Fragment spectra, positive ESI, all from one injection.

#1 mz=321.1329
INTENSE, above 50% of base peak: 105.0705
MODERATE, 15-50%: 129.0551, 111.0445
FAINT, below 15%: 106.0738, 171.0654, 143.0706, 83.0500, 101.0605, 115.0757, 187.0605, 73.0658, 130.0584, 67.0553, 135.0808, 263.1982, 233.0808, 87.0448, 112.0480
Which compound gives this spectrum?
Ion C17H21O6+, likely [M+H]+ of C17H20O6; structure open. Observed at 631 s.
Peak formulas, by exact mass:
- m/z 105.0705 C8H9+
- m/z 111.0445 C6H7O2+
- m/z 129.0551 C6H9O3+
- m/z 171.0654 C8H11O4+

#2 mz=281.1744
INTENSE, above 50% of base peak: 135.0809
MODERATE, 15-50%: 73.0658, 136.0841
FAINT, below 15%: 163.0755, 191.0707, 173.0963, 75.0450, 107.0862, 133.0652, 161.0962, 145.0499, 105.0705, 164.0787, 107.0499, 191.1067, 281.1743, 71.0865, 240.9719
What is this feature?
The ion is C16H25O4+. Observed at 631 s.
Peak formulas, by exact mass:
- m/z 73.0658 C4H9O+
- m/z 75.0450 C3H7O2+
- m/z 135.0809 C9H11O+
- m/z 163.0755 C10H11O2+
- m/z 281.1743 C16H25O4+ (precursor)

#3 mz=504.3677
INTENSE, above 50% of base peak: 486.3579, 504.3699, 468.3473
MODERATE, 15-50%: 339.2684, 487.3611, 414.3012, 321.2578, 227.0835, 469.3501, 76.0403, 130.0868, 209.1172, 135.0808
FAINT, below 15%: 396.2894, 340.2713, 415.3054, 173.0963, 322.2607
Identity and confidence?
The ion is C30H50NO5+. Class: Steroids and steroid derivatives. Observed at 634 s.
Peak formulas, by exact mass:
- m/z 76.0403 C2H6NO2+
- m/z 130.0868 C6H12NO2+
- m/z 135.0808 C9H11O+
- m/z 173.0963 C12H13O+
- m/z 209.1172 C12H17O3+
- m/z 339.2684 C24H35O+
- m/z 396.2894 C23H40O5+•
- m/z 414.3012 C26H40NO3+ loss of C4H10O2
- m/z 468.3473 C30H46NO3+ loss of 2 H2O
- m/z 486.3579 C30H48NO4+ loss of H2O
- m/z 504.3699 C30H50NO5+ (precursor)

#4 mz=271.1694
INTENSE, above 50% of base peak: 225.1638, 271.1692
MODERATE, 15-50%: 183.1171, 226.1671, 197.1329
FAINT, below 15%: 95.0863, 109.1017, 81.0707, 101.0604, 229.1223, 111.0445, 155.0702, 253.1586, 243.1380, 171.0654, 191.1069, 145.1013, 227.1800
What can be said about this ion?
The ion is C18H23O2+. Observed at 634 s.
Peak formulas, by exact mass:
- m/z 81.0707 C6H9+
- m/z 95.0863 C7H11+
- m/z 101.0604 C5H9O2+
- m/z 109.1017 C8H13+
- m/z 111.0445 C6H7O2+
- m/z 145.1013 C11H13+
- m/z 183.1171 C14H15+ loss of C4H8O2
- m/z 191.1069 C12H15O2+ loss of C6H8
- m/z 197.1329 C15H17+ loss of C3H6O2
- m/z 225.1638 C17H21+ loss of CH2O2
- m/z 227.1800 C17H23+ loss of CO2
- m/z 229.1223 C15H17O2+ loss of C3H6
- m/z 243.1380 C16H19O2+ loss of C2H4
- m/z 253.1586 C18H21O+ loss of H2O
- m/z 271.1692 C18H23O2+ (precursor)

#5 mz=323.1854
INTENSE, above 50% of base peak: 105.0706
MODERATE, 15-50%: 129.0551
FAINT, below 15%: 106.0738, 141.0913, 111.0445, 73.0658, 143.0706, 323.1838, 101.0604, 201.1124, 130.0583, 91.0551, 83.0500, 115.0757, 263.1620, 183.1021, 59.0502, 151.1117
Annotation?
Ion C18H27O5+, likely [M+H]+ of C18H26O5; structure open. Observed at 635 s.
Peak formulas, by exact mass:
- m/z 73.0658 C4H9O+
- m/z 105.0706 C8H9+
- m/z 111.0445 C6H7O2+
- m/z 129.0551 C6H9O3+
- m/z 141.0913 C8H13O2+
- m/z 323.1838 C18H27O5+ (precursor)

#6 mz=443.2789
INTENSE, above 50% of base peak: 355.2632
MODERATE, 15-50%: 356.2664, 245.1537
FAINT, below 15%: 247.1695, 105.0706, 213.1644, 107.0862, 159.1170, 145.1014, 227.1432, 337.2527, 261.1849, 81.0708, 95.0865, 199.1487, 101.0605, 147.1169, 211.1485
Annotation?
Tentative composition C27H39O5+. Observed at 636 s.
Peak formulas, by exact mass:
- m/z 81.0708 C6H9+
- m/z 95.0865 C7H11+
- m/z 101.0605 C5H9O2+
- m/z 105.0706 C8H9+
- m/z 107.0862 C8H11+
- m/z 145.1014 C11H13+
- m/z 147.1169 C11H15+
- m/z 159.1170 C12H15+
- m/z 199.1487 C15H19+
- m/z 211.1485 C16H19+
- m/z 213.1644 C16H21+
- m/z 227.1432 C16H19O+
- m/z 245.1537 C16H21O2+
- m/z 247.1695 C16H23O2+
- m/z 261.1849 C17H25O2+
- m/z 337.2527 C24H33O+
- m/z 355.2632 C24H35O2+ loss of C3H4O3

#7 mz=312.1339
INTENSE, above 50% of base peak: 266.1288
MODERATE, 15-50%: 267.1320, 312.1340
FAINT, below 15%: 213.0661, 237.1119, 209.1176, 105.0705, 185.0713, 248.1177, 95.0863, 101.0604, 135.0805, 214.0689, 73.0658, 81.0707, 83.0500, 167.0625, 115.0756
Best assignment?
Ion C17H18N3O3+, likely [M+H]+ of C17H17N3O3; structure open. Observed at 637 s.
Chance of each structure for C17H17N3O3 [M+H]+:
- CC(C)C(NC(=O)c1cc2c(cn1)[nH]c1ccccc12)C(=O)O (0.31)
- CC(C)C(NC(=O)c1nccc2c1[nH]c1ccccc12)C(=O)O (in silico) (0.09)
- something else (0.60)
Peak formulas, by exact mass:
- m/z 105.0705 C8H9+
- m/z 185.0713 C11H9N2O+
- m/z 213.0661 C12H9N2O2+ loss of C5H9NO
- m/z 266.1288 C16H16N3O+ loss of CH2O2
- m/z 312.1340 C17H18N3O3+ (precursor)

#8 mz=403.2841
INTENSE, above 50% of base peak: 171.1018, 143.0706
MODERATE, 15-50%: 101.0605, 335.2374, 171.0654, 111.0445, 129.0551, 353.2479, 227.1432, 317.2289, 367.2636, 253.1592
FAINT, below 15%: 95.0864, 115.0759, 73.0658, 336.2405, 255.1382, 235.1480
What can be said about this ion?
Tentative composition C25H39O4+. Observed at 637 s.
Peak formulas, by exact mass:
- m/z 73.0658 C4H9O+
- m/z 95.0864 C7H11+
- m/z 101.0605 C5H9O2+
- m/z 111.0445 C6H7O2+
- m/z 115.0759 C6H11O2+
- m/z 129.0551 C6H9O3+
- m/z 171.0654 C8H11O4+
- m/z 171.1018 C9H15O3+
- m/z 227.1432 C16H19O+
- m/z 335.2374 C24H31O+ loss of CH8O3
- m/z 353.2479 C24H33O2+ loss of CH6O2
- m/z 367.2636 C25H35O2+ loss of 2 H2O

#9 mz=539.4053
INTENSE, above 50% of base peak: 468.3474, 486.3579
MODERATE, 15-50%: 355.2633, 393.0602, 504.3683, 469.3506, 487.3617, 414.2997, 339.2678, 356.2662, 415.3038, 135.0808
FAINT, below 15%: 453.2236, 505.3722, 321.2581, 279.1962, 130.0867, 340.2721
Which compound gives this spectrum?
Ion C30H55N2O6+, likely [M+NH4]+ of C30H51NO6; structure open. Class: Steroids and steroid derivatives. Observed at 638 s.
Peak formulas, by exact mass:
- m/z 130.0867 C6H12NO2+
- m/z 135.0808 C9H11O+
- m/z 279.1962 C17H27O3+
- m/z 468.3474 C30H46NO3+ loss of H9NO3
- m/z 486.3579 C30H48NO4+ loss of 2 H2O + NH3
- m/z 504.3683 C30H50NO5+ loss of H2O + NH3

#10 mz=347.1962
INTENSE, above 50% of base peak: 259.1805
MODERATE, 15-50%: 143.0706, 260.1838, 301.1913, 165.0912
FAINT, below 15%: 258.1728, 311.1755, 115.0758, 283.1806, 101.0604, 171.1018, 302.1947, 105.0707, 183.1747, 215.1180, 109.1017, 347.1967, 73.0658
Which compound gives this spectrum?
Ion C19H27N2O4+, likely [M+H]+ of C19H26N2O4; structure open. Observed at 640 s.
Peak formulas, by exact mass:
- m/z 101.0604 C5H9O2+
- m/z 105.0707 C8H9+
- m/z 115.0758 C6H11O2+
- m/z 165.0912 C10H13O2+
- m/z 171.1018 C9H15O3+
- m/z 258.1728 C16H22N2O+•
- m/z 259.1805 C16H23N2O+ loss of C3H4O3
- m/z 283.1806 C18H23N2O+ loss of CH2O2 + H2O
- m/z 301.1913 C18H25N2O2+ loss of CH2O2
- m/z 311.1755 C19H23N2O2+ loss of 2 H2O
- m/z 347.1967 C19H27N2O4+ (precursor)

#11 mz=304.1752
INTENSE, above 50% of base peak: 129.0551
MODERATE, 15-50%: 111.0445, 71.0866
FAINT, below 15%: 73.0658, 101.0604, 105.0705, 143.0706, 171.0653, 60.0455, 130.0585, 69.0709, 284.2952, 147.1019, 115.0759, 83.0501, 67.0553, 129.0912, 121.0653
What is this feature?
Ion C14H26NO6+, likely [M+NH4]+ of C14H22O6; structure open. Observed at 642 s.
Peak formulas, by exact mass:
- m/z 67.0553 C5H7+
- m/z 69.0709 C5H9+
- m/z 71.0866 C5H11+
- m/z 73.0658 C4H9O+
- m/z 83.0501 C5H7O+
- m/z 101.0604 C5H9O2+
- m/z 105.0705 C8H9+
- m/z 111.0445 C6H7O2+
- m/z 115.0759 C6H11O2+
- m/z 129.0551 C6H9O3+
- m/z 147.1019 C7H15O3+
- m/z 171.0653 C8H11O4+

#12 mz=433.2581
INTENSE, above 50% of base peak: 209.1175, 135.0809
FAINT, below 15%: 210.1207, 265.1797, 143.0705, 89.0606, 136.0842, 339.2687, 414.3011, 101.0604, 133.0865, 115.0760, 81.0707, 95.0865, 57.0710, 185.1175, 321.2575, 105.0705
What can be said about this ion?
Ion C25H37O6+, likely [M+H]+ of C25H36O6; structure open. Class: Benzene and substituted derivatives. Observed at 642 s.
Chance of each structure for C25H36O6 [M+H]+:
- CCCCOCC(O)COc1ccc(C(C)(C)c2ccc(OCC(O)CO)cc2)cc1 (0.51)
- CC(C)COCC(O)COc1ccc(C(C)(C)c2ccc(OCC(O)CO)cc2)cc1 (in silico) (0.03)
- something else (0.46)
Peak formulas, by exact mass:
- m/z 101.0604 C5H9O2+
- m/z 115.0760 C6H11O2+
- m/z 135.0809 C9H11O+
- m/z 209.1175 C12H17O3+
- m/z 265.1797 C16H25O3+

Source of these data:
Organism or sample type: Fusarium fujikuroi
MS platform: Q Exactive
Treatment: conditioned medium of R. solanacearum GMI1000 (ralsolamycin producer)
Material: culture extract
Medium: high-nitrogen ICI medium (60 mM NH4NO3)
Dataset: Fusarium
Accession: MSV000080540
